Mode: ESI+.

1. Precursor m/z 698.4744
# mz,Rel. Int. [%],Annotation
81.0700,7,C6H9+
85.1015,3,
95.0857,11,C7H11+
97.0651,4,
97.1013,5,C7H13+
109.1018,3,
120.9662,77,
121.1017,4,
123.1169,4,
135.1168,3,
164.0085,100,C2H8NNaO4P+
299.2583,17,C18H35O3+
473.9579,3,
487.0743,3,
535.4715,17,
557.4573,40,
655.4310,18,C34H65NaO8P+ loss of C2H5N
698.4706,18,C36H70NNaO8P+ precursor
ID: Likely formula C36H70NO8P ([M+Na]+, ion C36H70NNaO8P+). Likely class: Glycerophospholipids. It comes off at 340 s.

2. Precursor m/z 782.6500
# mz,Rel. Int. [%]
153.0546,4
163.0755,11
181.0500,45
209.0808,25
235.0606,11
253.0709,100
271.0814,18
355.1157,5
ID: Unassigned. It comes off at 362 s.

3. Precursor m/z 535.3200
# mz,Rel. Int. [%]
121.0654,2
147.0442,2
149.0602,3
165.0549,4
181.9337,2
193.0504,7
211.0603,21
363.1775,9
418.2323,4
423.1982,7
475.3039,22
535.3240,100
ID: Unassigned. It comes off at 347 s.

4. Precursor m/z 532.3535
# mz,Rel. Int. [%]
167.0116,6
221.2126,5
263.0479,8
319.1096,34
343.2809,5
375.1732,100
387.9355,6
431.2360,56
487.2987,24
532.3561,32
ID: Unassigned. It comes off at 361 s.

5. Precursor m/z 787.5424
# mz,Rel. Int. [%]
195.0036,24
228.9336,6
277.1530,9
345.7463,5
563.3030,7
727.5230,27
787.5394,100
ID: Unknown. It comes off at 370 s.

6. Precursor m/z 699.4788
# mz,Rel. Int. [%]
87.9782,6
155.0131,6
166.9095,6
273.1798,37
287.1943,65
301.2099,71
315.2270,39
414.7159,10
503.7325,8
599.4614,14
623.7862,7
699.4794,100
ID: Unknown. It comes off at 354 s.

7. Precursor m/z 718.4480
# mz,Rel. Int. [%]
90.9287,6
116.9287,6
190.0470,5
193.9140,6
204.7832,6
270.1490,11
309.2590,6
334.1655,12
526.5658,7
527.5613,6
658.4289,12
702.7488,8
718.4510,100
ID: Not annotated. It comes off at 348 s.

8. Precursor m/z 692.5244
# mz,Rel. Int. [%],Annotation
81.0700,13,C6H9+
83.0858,9,C6H11+
85.1014,2,
95.0855,19,C7H11+
97.1014,8,C7H13+
109.1011,11,C8H13+
111.1169,2,
123.1170,6,C9H15+
137.1324,2,
138.9551,1,
209.1301,2,
268.2632,3,
365.4126,2,
414.2858,1,
551.5051,100,C35H67O4+ loss of C2H8NO4P
ID: Lipid: PE 32:0 (C37H74NO8P, [M+H]+). It comes off at 341 s.

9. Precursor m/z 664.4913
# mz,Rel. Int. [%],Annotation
81.0701,17,C6H9+
83.0857,10,C6H11+
85.1014,7,C6H13+
95.0856,22,C7H11+
97.1012,9,C7H13+
109.1013,11,C8H13+
111.1170,6,C8H15+
123.1169,8,C9H15+
125.1325,2,
137.1327,4,
268.2637,4,C17H34NO+
299.2566,3,
440.2065,3,
495.2687,2,
496.2705,6,
523.4728,100,C33H63O4+ loss of C2H8NO4P
552.3322,3,
608.3977,2,
ID: [M+H]+ of PE 30:0, C35H70NO8P (rule-based lipid annotation). Sum composition; the individual chains are not resolved. It comes off at 336 s.

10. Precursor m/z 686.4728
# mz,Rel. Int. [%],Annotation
81.0700,10,C6H9+
83.0857,3,
85.1014,5,C6H13+
95.0853,10,C7H11+
97.1013,2,
109.1012,7,C8H13+
111.1168,2,
120.9662,89,
123.1166,5,C9H15+
137.1325,2,
145.9981,2,
164.0085,100,C2H8NNaO4P+
401.2083,1,
523.4724,34,
545.4550,41,C33H62NaO4+ loss of C2H8NO4P
563.4604,2,
643.4310,27,C33H65NaO8P+ loss of C2H5N
658.4658,1,
ID: Likely formula C35H70NO8P ([M+Na]+, ion C35H70NNaO8P+). Likely class: Glycerophospholipids. It comes off at 337 s.

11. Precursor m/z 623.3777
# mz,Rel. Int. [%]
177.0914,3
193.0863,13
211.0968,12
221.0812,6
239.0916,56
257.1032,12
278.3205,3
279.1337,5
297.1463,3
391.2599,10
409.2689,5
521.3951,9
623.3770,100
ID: No annotation. It comes off at 345 s.

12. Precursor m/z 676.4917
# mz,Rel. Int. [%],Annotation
81.0701,23,C6H9+
83.0857,12,C6H11+
85.1013,6,C6H13+
93.0700,6,C7H9+
95.0856,26,C7H11+
97.0648,8,C6H9O+
97.1013,10,C7H13+
107.0857,8,C8H11+
109.1013,13,C8H13+
111.1169,7,C8H15+
121.1013,17,C9H13+
123.1167,10,C9H15+
135.1168,11,C10H15+
149.1329,5,C11H17+
219.2110,6,C16H27+
268.2640,7,C17H34NO+
299.2578,49,C18H35O3+
535.4723,100,C34H63O4+ loss of C2H8NO4P
ID: Lipid: PE 31:1 (C36H70NO8P, [M+H]+). It comes off at 337 s.

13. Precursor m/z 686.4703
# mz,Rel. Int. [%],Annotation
81.0701,14,C6H9+
83.0857,4,
85.1016,2,
95.0857,14,C7H11+
97.1011,2,
109.1013,4,
111.1170,2,
117.0910,2,
120.9662,82,
123.1169,2,
137.1323,2,
145.9978,4,C2H6NNaO3P+
164.0084,100,C2H8NNaO4P+
401.2039,3,
510.0369,2,
523.4718,31,
545.4546,36,C33H62NaO4+ loss of C2H8NO4P
643.4302,22,C33H65NaO8P+ loss of C2H5N
ID: Likely formula C35H70NO8P ([M+Na]+, ion C35H70NNaO8P+). Likely class: Glycerophospholipids. It comes off at 338 s.

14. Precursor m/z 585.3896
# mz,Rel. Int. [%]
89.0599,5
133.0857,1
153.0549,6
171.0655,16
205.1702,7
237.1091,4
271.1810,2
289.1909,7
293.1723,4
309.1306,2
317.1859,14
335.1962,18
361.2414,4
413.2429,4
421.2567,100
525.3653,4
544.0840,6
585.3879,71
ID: Unknown. It comes off at 341 s.

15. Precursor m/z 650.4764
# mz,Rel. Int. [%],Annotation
81.0701,16,C6H9+
83.0857,7,C6H11+
85.1012,9,C6H13+
95.0855,21,C7H11+
97.1012,10,C7H13+
109.1013,11,C8H13+
111.1170,4,
123.1169,7,C9H15+
137.1323,2,
162.8307,1,
207.7556,1,
211.2056,2,
234.9639,1,
268.2632,2,
295.3001,1,
307.2644,1,
447.3488,1,
509.4570,100,C32H61O4+ loss of C2H8NO4P
ID: [M+H]+ of PE 29:0, C34H68NO8P (rule-based lipid annotation). It comes off at 337 s.

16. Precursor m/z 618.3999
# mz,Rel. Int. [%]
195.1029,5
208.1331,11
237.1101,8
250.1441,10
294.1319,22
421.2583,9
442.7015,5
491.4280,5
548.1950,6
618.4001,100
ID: Unassigned. It comes off at 347 s.

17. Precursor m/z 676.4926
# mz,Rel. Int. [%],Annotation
79.0545,5,C6H7+
81.0701,18,C6H9+
83.0857,9,C6H11+
93.0699,5,C7H9+
95.0856,20,C7H11+
97.0647,6,C6H9O+
97.1012,8,C7H13+
107.0856,7,C8H11+
109.1013,10,C8H13+
121.1011,11,C9H13+
123.1168,7,C9H15+
135.1168,11,C10H15+
219.2111,6,C16H27+
268.2633,6,C17H34NO+
299.2577,45,C18H35O3+
306.1689,4,C17H24NO4+
535.4723,100,C34H63O4+ loss of C2H8NO4P
616.3771,6,
ID: Level 3: PE 31:1 | C36H70NO8P | [M+H]+. Sum composition; the individual chains are not resolved. It comes off at 339 s.

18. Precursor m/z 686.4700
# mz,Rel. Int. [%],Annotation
81.0703,8,C6H9+
83.0857,5,C6H11+
85.1017,1,
95.0857,12,C7H11+
97.1013,5,C7H13+
109.1011,7,C8H13+
111.1168,2,
120.9661,86,
123.1172,5,C9H15+
145.9974,2,
164.0084,100,C2H8NNaO4P+
387.1910,1,
401.2045,4,
402.8792,1,
523.4725,33,
545.4554,35,C33H62NaO4+ loss of C2H8NO4P
643.4304,26,C33H65NaO8P+ loss of C2H5N
653.6802,1,
ID: Likely formula C35H70NO8P ([M+Na]+, ion C35H70NNaO8P+). Likely class: Glycerophospholipids. It comes off at 337 s.

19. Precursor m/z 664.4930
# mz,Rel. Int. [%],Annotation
81.0701,11,C6H9+
83.0859,7,C6H11+
85.1014,3,
95.0857,12,C7H11+
97.1014,6,C7H13+
109.1013,7,C8H13+
111.1167,3,
123.1174,3,
137.1326,3,
268.2646,2,
384.1445,3,
440.2065,2,
491.3899,2,
495.2650,3,
496.2675,9,
523.4724,100,C33H63O4+ loss of C2H8NO4P
552.3326,8,
608.4013,2,
ID: [M+H]+ of PE 30:0, C35H70NO8P (rule-based lipid annotation). Sum composition; the individual chains are not resolved. It comes off at 342 s.

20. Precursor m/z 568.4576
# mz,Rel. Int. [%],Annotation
79.0546,1,
81.0701,12,C6H9+
84.0809,6,C5H10N+
95.0855,3,
102.0914,31,C5H12NO+
123.1169,32,C9H15+
311.2940,66,C20H39O2+
328.3236,2,
368.3527,100,C23H46NO2+
394.3680,5,C25H48NO2+ loss of C8H14O4
568.4594,40,C33H62NO6+ precursor
ID: Composition C33H62NO6+; not identified further. Likely class: Fatty Acyls. It comes off at 350 s.

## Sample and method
Sample origin: Bacillus subtilis
Acquired on: Q Exactive
Preparation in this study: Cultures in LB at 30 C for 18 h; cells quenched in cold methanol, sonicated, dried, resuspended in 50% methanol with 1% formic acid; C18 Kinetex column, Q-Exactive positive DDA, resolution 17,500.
Medium: LB
Study: Bacilus subtilis fungus interaction II
Tags: B. subtilis, non-targted metabolomics, Microbe-Microbe interaction, Chemical Ecology
MassIVE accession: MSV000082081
